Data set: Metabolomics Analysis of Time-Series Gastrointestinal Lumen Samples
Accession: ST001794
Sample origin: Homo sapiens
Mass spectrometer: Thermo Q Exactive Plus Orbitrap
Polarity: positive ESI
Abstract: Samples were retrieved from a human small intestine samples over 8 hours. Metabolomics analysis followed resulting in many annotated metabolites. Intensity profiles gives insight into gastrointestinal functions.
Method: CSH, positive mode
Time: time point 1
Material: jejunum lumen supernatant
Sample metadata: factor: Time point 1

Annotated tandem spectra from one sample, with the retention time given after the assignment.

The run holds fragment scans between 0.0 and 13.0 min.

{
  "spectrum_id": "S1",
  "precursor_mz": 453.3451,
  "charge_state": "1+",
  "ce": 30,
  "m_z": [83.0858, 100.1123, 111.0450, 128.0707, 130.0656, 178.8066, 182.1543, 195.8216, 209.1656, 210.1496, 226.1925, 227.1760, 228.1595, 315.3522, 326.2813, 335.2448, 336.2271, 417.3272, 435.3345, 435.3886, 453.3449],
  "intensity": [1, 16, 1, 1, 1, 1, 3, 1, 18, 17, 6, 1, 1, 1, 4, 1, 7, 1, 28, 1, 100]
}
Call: Composition C24H45N4O4+; not identified further. Eluted at 26 s.
Fragment ions: 453.3449 = precursor; 435.3345 = C24H43N4O3+ (loss of H2O); 335.2448 = C18H31N4O2+ (loss of C6H14O2); 326.2813 = C18H36N3O2+ (loss of C6H9NO2); 226.1925 = C12H24N3O+; 210.1496 = C12H20NO2+; 209.1656 = C12H21N2O+; 182.1543 = C11H20NO+; 100.1123 = C6H14N+

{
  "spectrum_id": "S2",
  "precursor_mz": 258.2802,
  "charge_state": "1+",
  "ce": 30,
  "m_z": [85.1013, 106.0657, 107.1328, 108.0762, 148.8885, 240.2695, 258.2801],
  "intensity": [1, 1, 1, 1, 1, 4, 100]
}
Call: Composition C16H36NO+; not identified further. Eluted at 76 s.
Fragment ions: 258.2801 = precursor; 240.2695 = C16H34N+ (loss of H2O); 85.1013 = C6H13+ (loss of C10H23NO)

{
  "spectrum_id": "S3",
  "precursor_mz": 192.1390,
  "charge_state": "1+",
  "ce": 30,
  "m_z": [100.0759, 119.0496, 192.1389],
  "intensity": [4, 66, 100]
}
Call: Composition C12H18NO+; not identified further. Likely class: Benzene and substituted derivatives. Eluted at 37 s.
Fragment ions: 192.1389 = precursor; 119.0496 = C8H7O+ (loss of C4H11N); 100.0759 = C5H10NO+ (loss of C7H8)

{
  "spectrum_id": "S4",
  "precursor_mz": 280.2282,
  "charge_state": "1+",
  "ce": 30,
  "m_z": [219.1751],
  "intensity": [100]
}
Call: Composition C17H30NO2+; not identified further. Likely class: Benzene and substituted derivatives. Eluted at 31 s.
Fragment ions: 219.1751 = C15H23O+ (loss of C2H7NO)

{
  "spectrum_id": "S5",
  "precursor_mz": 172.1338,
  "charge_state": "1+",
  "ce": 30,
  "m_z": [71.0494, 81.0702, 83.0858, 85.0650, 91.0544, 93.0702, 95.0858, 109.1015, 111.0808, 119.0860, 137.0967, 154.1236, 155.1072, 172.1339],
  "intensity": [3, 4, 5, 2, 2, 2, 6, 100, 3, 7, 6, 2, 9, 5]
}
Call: Likely formula C9H14O2 ([M+NH4]+, ion C9H18NO2+). Eluted at 27 s.
Fragment ions: 172.1339 = precursor; 155.1072 = C9H15O2+ (loss of NH3); 137.0967 = C9H13O+ (loss of H2O + NH3); 119.0860 = C9H11+ (loss of 2 H2O + NH3); 109.1015 = C8H13+ (loss of CH5NO2); 95.0858 = C7H11+ (loss of C2H7NO2); 83.0858 = C6H11+ (loss of C3H7NO2)

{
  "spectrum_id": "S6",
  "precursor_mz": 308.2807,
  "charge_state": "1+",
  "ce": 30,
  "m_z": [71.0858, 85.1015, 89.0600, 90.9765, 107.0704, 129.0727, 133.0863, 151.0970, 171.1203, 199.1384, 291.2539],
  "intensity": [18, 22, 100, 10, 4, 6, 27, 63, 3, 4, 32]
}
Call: Likely formula C16H34O4 ([M+NH4]+, ion C16H38NO4+). Likely class: Organooxygen compounds. Eluted at 76 s.
Possible structures for C16H34O4 [M+NH4]+ (probability): 2-[2-(2-decoxyethoxy)ethoxy]ethanol, CCCCCCCCCCOCCOCCOCCO (49%); 2-[2-[2-(8-methylnonoxy)ethoxy]ethoxy]ethanol, CC(C)CCCCCCCOCCOCCOCCO (14%); 2-[2-[2-(3-methylnonoxy)ethoxy]ethoxy]ethanol, CCCCCCC(C)CCOCCOCCOCCO (6%); 2-[2-[2-(7-methylnonoxy)ethoxy]ethoxy]ethanol, CCC(C)CCCCCCOCCOCCOCCO (4%); other (27%)
Fragment ions: 291.2539 = C16H35O4+ (loss of NH3); 151.0970 = C6H15O4+ (loss of C10H23N); 85.1015 = C6H13+; 71.0858 = C5H11+

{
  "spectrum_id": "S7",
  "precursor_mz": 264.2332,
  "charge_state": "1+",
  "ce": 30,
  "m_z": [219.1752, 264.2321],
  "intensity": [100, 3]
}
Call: Composition C17H30NO+; not identified further. Likely class: Benzene and substituted derivatives. Eluted at 32 s.
Fragment ions: 264.2321 = precursor; 219.1752 = C15H23O+ (loss of C2H7N)

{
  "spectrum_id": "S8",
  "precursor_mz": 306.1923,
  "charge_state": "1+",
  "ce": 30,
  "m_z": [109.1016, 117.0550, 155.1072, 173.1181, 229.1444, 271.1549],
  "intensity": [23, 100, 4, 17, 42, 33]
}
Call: Composition C14H28NO6+; not identified further. Eluted at 30 s.
Fragment ions: 271.1549 = C14H23O5+ (loss of H2O + NH3); 229.1444 = C12H21O4+ (loss of C2H7NO2); 173.1181 = C9H17O3+ (loss of C5H11NO3); 155.1072 = C9H15O2+ (loss of C5H13NO4); 117.0550 = C5H9O3+ (loss of C9H19NO3); 109.1016 = C8H13+ (loss of C6H15NO6)

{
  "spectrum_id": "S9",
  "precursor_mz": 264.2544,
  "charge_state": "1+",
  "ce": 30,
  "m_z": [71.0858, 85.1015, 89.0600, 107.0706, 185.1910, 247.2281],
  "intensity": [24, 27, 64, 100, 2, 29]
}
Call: Likely formula C14H30O3 ([M+NH4]+, ion C14H34NO3+). Eluted at 75 s.
Possible structures for C14H30O3 [M+NH4]+ (probability): 2-(2-decoxyethoxy)ethanol, CCCCCCCCCCOCCOCCO (42%); 2-[2-(8-methylnonoxy)ethoxy]ethanol, CC(C)CCCCCCCOCCOCCO (5%); 2-[2-(3-methylnonoxy)ethoxy]ethanol, CCCCCCC(C)CCOCCOCCO (4%); 2-[2-(7-methylnonoxy)ethoxy]ethanol, CCC(C)CCCCCCOCCOCCO (3%); other (46%)
Fragment ions: 247.2281 = C14H31O3+ (loss of NH3); 107.0706 = C4H11O3+ (loss of C10H23N); 85.1015 = C6H13+ (loss of C8H21NO3); 71.0858 = C5H11+ (loss of C9H23NO3)

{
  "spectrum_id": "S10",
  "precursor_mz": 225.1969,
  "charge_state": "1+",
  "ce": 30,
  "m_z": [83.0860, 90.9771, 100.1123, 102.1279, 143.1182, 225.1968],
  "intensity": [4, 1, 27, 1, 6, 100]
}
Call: Dicyclohexylurea, O=C(NC1CCCCC1)NC1CCCCC1; C13H24N2O, [M+H]+. No standard was run. Eluted at 39 s.
Possible structures for C13H24N2O [M+H]+ (probability): Dicyclohexylurea, O=C(NC1CCCCC1)NC1CCCCC1 (98%); other (2%)
Fragment ions: 225.1968 = precursor; 143.1182 = C7H15N2O+ (loss of C6H10); 102.1279 = C6H16N+ (loss of C7H9NO); 100.1123 = C6H14N+ (loss of C7H11NO); 83.0860 = C6H11+ (loss of C7H14N2O)

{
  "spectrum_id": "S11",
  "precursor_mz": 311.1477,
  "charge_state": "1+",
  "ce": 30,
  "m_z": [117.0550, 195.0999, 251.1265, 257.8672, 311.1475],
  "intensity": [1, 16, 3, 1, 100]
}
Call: Composition C14H24NaO6+; not identified further. Eluted at 29 s.
Fragment ions: 311.1475 = precursor; 251.1265 = C12H20NaO4+ (loss of C2H4O2); 195.0999 = C9H16NaO3+ (loss of C5H8O3); 117.0550 = C5H9O3+ (loss of C9H15NaO3)

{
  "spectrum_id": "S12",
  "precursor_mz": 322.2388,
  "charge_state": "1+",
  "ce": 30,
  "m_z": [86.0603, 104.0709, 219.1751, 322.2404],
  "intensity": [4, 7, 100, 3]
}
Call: Composition C19H32NO3+; not identified further. Eluted at 34 s.
Fragment ions: 322.2404 = precursor; 219.1751 = C15H23O+ (loss of C4H9NO2); 104.0709 = C4H10NO2+; 86.0603 = C4H8NO+

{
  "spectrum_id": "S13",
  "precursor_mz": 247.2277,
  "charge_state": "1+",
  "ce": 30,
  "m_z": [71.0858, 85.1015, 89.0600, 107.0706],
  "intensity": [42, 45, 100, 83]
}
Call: Composition C14H31O3+; not identified further. Likely class: Organooxygen compounds. Eluted at 77 s.
Fragment ions: 107.0706 = C4H11O3+ (loss of C10H20); 85.1015 = C6H13+ (loss of C8H18O3); 71.0858 = C5H11+ (loss of C9H20O3)

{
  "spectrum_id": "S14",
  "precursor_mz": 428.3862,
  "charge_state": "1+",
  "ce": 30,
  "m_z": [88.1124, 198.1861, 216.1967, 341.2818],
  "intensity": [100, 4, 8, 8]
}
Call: C24H50N3O3+ fits the precursor and fragments; [M+H]+ of C24H49N3O3. Structure not assigned. Eluted at 43 s.
Fragment ions: 341.2818 = C19H37N2O3+ (loss of C5H13N); 216.1967 = C12H26NO2+; 88.1124 = C5H14N+

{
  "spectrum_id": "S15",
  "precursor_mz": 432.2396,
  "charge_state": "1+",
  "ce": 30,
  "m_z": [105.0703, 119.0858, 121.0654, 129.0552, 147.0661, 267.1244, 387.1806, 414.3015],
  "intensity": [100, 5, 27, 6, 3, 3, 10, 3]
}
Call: Best ion formula, uncertain: C24H34NO6+. Eluted at 36 s.
Fragment ions: 387.1806 = C22H27O6+ (loss of C2H7N); 129.0552 = C6H9O3+; 121.0654 = C8H9O+; 119.0858 = C9H11+; 105.0703 = C8H9+

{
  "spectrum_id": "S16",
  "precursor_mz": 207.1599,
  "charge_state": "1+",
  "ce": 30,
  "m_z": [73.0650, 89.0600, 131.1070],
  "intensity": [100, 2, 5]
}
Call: Likely formula C10H22O4 ([M+H]+, ion C10H23O4+). Eluted at 30 s.
Possible structures for C10H22O4 [M+H]+ (probability): COCC(C)OCC(C)OCC(C)O (8%); 3-[3-(3-methoxypropoxy)propoxy]propan-1-ol, COCCCOCCCOCCCO (6%); other (86%)
Fragment ions: 131.1070 = C7H15O2+ (loss of C3H8O2); 73.0650 = C4H9O+ (loss of C6H14O3)

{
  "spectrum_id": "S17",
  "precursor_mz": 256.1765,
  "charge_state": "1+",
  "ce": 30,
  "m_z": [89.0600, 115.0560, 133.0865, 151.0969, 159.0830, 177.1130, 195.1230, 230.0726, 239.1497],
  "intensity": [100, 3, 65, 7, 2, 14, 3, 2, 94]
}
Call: pentaethylene glycol, OCCOCCOCCOCCOCCO; C10H22O6, [M+NH4]+. No standard was run. Eluted at 25 s.
Possible structures for C10H22O6 [M+NH4]+ (probability): pentaethylene glycol, OCCOCCOCCOCCOCCO (91%); other (9%)
Fragment ions: 239.1497 = C10H23O6+ (loss of NH3); 177.1130 = C8H17O4+ (loss of C2H9NO2); 151.0969 = C6H15O4+ (loss of C4H11NO2); 133.0865 = C6H13O3+ (loss of C4H13NO3); 89.0600 = C4H9O2+ (loss of C6H17NO4)

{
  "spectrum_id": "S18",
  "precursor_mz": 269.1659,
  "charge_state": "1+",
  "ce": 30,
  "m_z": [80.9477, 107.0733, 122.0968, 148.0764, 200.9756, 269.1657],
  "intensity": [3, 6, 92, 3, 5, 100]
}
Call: Likely formula C17H20N2O ([M+H]+, ion C17H21N2O+). Eluted at 45 s.
Fragment ions: 269.1657 = precursor; 122.0968 = C8H12N+ (loss of C9H9NO)

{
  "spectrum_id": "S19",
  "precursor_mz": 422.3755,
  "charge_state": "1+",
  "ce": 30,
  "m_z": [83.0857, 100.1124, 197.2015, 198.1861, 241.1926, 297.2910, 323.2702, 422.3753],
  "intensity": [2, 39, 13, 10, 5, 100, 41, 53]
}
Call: Likely formula C25H47N3O2 ([M+H]+, ion C25H48N3O2+). Eluted at 64 s.
Possible structures for C25H47N3O2 [M+H]+ (probability): O=C(CCCCCCCCCCCNC(=O)NC1CCCCC1)NC1CCCCC1 (in silico) (23%); other (77%)
Fragment ions: 422.3753 = precursor; 323.2702 = C19H35N2O2+ (loss of C6H13N); 297.2910 = C18H37N2O+ (loss of C7H11NO); 241.1926 = C13H25N2O2+ (loss of C12H23N); 198.1861 = C12H24NO+; 197.2015 = C12H25N2+; 100.1124 = C6H14N+

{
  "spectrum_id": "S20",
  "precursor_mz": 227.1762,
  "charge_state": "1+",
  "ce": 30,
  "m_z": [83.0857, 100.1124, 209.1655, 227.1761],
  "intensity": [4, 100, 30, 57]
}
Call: Composition C12H23N2O2+; not identified further. Eluted at 26 s.
Fragment ions: 227.1761 = precursor; 209.1655 = C12H21N2O+ (loss of H2O); 100.1124 = C6H14N+ (loss of C6H9NO2)

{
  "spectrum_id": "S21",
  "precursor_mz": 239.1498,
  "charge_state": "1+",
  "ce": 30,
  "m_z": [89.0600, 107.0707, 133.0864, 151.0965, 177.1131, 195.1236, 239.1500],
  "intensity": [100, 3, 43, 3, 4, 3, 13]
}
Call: Composition C10H23O6+; not identified further. Eluted at 25 s.
Fragment ions: 239.1500 = precursor; 177.1131 = C8H17O4+ (loss of C2H6O2); 133.0864 = C6H13O3+ (loss of C4H10O3); 89.0600 = C4H9O2+ (loss of C6H14O4)
